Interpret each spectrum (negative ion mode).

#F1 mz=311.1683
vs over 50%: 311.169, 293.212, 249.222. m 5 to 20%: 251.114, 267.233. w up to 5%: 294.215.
Not annotated.

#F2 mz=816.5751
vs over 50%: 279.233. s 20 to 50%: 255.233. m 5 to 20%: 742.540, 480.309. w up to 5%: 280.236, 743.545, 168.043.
phosphatidylcholine; PC 16:0_18:2; C42H80NO8P; [M+CH3COO]-.
Peak assignments: 255.233: C16H31O2-; 279.233: C18H31O2-; 480.309: C23H47NO7P-; 742.540: C41H77NO8P- (C3H6O2 lost)

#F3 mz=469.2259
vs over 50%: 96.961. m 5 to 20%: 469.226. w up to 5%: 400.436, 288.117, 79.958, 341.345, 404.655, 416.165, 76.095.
C24H37O7S-; most likely C24H38O7S as [M-H]-. No structure assigned. Class: Steroids and steroid derivatives. (p = 0.91).
Peak assignments: 96.961: HO4S-; 469.226: C24H37O7S- (precursor)

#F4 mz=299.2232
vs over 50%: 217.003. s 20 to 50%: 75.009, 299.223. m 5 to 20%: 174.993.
No confident match or formula.

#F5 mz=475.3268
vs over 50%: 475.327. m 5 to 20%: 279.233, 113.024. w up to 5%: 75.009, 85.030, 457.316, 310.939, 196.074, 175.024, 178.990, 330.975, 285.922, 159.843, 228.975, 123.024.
Ion formula probably C25H47O8-. (p = 0.73).
Peak assignments: 75.009: C2H3O3-; 85.030: C4H5O2-; 113.024: C5H5O3-; 175.024: C6H7O6-; 279.233: C18H31O2-; 457.316: C25H45O7- (H2O lost); 475.327: C25H47O8- (precursor)

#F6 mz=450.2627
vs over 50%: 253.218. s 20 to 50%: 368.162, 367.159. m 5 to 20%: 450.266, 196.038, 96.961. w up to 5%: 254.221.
Fragments are those of a lysophosphatidylethanolamine. Mass fits LPE 16:1, C21H42NO7P, as [M-H]-.
Peak assignments: 196.038: C5H11NO5P-; 253.218: C16H29O2-; 450.266: C21H41NO7P- (precursor)

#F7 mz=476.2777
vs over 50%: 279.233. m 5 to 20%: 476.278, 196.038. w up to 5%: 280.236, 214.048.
[M-H]- of LPE 18:2, C23H44NO7P (rule-based lipid annotation).
Peak assignments: 196.038: C5H11NO5P-; 279.233: C18H31O2-; 476.278: C23H43NO7P- (precursor)

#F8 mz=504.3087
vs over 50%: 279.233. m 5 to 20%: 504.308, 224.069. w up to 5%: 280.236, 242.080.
C25H47NO7P-; most likely C25H48NO7P as [M-H]-. No structure assigned. Class: Glycerophospholipids. (p = 0.99).
Peak assignments: 224.069: C7H15NO5P-; 279.233: C18H31O2-; 504.308: C25H47NO7P- (precursor)
Ranked candidates for C25H48NO7P [M-H]-: CCCCCC=CCC=CCCCCCCCC(=O)OCC(O)COP(=O)(O)OCCN(C)C (in silico), p=13%; CCCCCC=CCC=CCCCCCCCC(=O)OC(CO)COP(=O)(O)OCCN(C)C, p=13%; none of these, p=74%
